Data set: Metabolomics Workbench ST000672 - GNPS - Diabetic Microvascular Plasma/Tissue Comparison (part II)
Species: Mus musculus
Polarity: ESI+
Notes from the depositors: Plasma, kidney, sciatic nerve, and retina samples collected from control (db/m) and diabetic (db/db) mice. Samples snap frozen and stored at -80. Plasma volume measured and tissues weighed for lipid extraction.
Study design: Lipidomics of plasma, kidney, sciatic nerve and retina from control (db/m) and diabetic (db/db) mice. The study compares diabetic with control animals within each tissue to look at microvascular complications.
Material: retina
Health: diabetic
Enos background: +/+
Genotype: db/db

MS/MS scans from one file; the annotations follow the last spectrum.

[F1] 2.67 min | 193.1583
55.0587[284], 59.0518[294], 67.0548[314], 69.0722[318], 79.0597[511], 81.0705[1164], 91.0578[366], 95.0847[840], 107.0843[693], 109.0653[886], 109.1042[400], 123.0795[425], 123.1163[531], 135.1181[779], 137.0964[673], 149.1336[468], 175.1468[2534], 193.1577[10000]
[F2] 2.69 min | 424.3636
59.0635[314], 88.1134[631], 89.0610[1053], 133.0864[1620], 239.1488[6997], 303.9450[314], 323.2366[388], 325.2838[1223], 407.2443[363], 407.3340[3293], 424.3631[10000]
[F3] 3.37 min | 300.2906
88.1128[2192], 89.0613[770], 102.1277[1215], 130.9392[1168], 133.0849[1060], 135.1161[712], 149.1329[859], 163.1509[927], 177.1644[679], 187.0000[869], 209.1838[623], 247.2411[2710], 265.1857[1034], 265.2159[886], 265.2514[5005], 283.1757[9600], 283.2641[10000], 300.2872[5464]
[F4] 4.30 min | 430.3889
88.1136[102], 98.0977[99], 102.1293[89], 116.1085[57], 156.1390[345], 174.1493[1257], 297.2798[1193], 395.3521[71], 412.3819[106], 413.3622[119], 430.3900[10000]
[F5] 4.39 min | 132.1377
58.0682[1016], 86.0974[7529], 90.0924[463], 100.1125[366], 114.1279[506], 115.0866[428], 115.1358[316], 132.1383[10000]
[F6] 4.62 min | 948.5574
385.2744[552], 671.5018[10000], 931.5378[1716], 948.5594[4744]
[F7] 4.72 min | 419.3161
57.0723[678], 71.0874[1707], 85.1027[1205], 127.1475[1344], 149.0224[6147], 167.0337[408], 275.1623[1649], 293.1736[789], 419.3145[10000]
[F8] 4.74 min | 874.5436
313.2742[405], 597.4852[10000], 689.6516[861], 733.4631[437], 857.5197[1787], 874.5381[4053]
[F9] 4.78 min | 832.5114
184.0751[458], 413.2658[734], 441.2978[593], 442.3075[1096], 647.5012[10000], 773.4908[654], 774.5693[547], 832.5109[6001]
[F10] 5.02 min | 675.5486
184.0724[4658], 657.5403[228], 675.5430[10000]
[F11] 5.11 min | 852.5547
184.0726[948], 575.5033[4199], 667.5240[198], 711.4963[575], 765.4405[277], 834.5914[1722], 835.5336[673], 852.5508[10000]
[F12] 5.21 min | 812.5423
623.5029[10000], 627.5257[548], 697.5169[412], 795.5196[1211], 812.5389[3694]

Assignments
F1 (193.1583): Composition C13H21O+; not identified further. (p = 1.00).
Assigned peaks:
- m/z 67.0548 C5H7+ (loss of C8H14O)
- m/z 81.0705 C6H9+ (loss of C7H12O)
- m/z 95.0847 C7H11+ (loss of C6H10O)
- m/z 107.0843 C8H11+ (loss of C5H10O)
- m/z 109.0653 C7H9O+ (loss of C6H12)
- m/z 123.0795 C8H11O+ (loss of C5H10)
- m/z 123.1163 C9H15+ (loss of C4H6O)
- m/z 135.1181 C10H15+ (loss of C3H6O)
- m/z 137.0964 C9H13O+ (loss of C4H8)
- m/z 149.1336 C11H17+ (loss of C2H4O)
- m/z 175.1468 C13H19+ (loss of H2O)
- m/z 193.1577 precursor
F2 (424.3636): [M+NH4]+ of C22H46O6: Laureth-5, CCCCCCCCCCCCOCCOCCOCCOCCOCCO, or an isomer much like it. Class: Organooxygen compounds.
Chance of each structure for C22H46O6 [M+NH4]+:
- 0.37 Laureth-5, CCCCCCCCCCCCOCCOCCOCCOCCOCCO
- 0.04 CCCCCCCCCCC(C)OCCOCCOCCOCCOCCO
- 0.59 other
Assigned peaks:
- m/z 239.1488 C10H23O6+ (loss of C12H27N)
- m/z 407.3340 C22H47O6+ (loss of NH3)
- m/z 424.3631 precursor
F3 (300.2906): Composition C18H38NO2+; not identified further. (p = 1.00).
Assigned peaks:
- m/z 135.1161 C10H15+ (loss of C8H23NO2)
- m/z 149.1329 C11H17+ (loss of C7H21NO2)
- m/z 247.2411 C18H31+ (loss of 2 H2O + NH3)
- m/z 265.2514 C18H33O+ (loss of H2O + NH3)
- m/z 283.2641 C18H35O2+ (loss of NH3)
- m/z 300.2872 precursor
F4 (430.3889): Likely formula C25H51NO4 ([M+H]+, ion C25H52NO4+). Class: Fatty Acyls. (p = 0.98).
Chance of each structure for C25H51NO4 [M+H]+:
- 0.17 CCCCCCCCCCCCCCCC(=O)OC(C)CN(CC(C)O)CC(C)O (in silico)
- 0.83 other
Assigned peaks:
- m/z 88.1136 C5H14N+
- m/z 98.0977 C6H12N+
- m/z 102.1293 C6H16N+
- m/z 116.1085 C6H14NO+
- m/z 156.1390 C9H18NO+
- m/z 174.1493 C9H20NO2+
- m/z 297.2798 C19H37O2+ (loss of C6H15NO2)
- m/z 395.3521 C25H47O3+ (loss of H2O + NH3)
- m/z 412.3819 C25H50NO3+ (loss of H2O)
- m/z 413.3622 C25H49O4+ (loss of NH3)
- m/z 430.3900 precursor
F5 (132.1377): Likely formula C7H17NO ([M+H]+, ion C7H18NO+). Class: Organonitrogen compounds. (p = 0.92).
Assigned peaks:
- m/z 86.0974 C5H12N+ (loss of C2H6O)
- m/z 90.0924 C4H12NO+ (loss of C3H6)
- m/z 100.1125 C6H14N+ (loss of CH4O)
- m/z 114.1279 C7H16N+ (loss of H2O)
- m/z 132.1383 precursor
F6 (948.5574): Fragments are those of a phosphatidylinositol. Mass fits PI 42:10, C51H79O13P, as [M+NH4]+.
Assigned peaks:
- m/z 931.5378 C51H80O13P+ (loss of NH3)
- m/z 948.5594 precursor
F7 (419.3161): Composition C26H43O4+; not identified further. Class: Benzene and substituted derivatives.
Assigned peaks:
- m/z 85.1027 C6H13+
- m/z 127.1475 C9H19+
- m/z 149.0224 C8H5O3+
- m/z 167.0337 C8H7O4+
- m/z 275.1623 C17H23O3+ (loss of C9H20O)
- m/z 293.1736 C17H25O4+ (loss of C9H18)
- m/z 419.3145 precursor
F8 (874.5436): Fragments are those of a phosphatidylinositol. Mass fits PI 36:5, C45H77O13P, as [M+NH4]+.
Assigned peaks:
- m/z 313.2742 C19H37O3+
- m/z 733.4631 C38H70O11P+ (loss of C7H11NO2)
- m/z 857.5197 C45H78O13P+ (loss of NH3)
- m/z 874.5381 precursor
F9 (832.5114): Level 3: PS 40:8 | C46H74NO10P | [M+H]+.
F10 (675.5486): Likely formula C37H75N2O6P ([M+H]+, ion C37H76N2O6P+). Class: Sphingolipids. (p = 0.98).
Assigned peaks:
- m/z 184.0724 C5H15NO4P+
- m/z 675.5430 precursor
F11 (852.5547): Formula only (level 4): ion C43H83NO13P+; adduct uncertain.
Assigned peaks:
- m/z 184.0726 C5H15NO4P+
- m/z 575.5033 C37H67O4+
- m/z 667.5240 C36H76O8P+ (loss of C7H7NO5)
- m/z 835.5336 C43H80O13P+ (loss of NH3)
- m/z 852.5508 precursor
F12 (812.5423): Level 3: PG 38:6 | C44H75O10P | [M+NH4]+. Only the total of carbons and double bonds is known.
Assigned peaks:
- m/z 697.5169 C40H74O7P+ (loss of C4H5NO3)
- m/z 795.5196 C44H76O10P+ (loss of NH3)
- m/z 812.5389 precursor
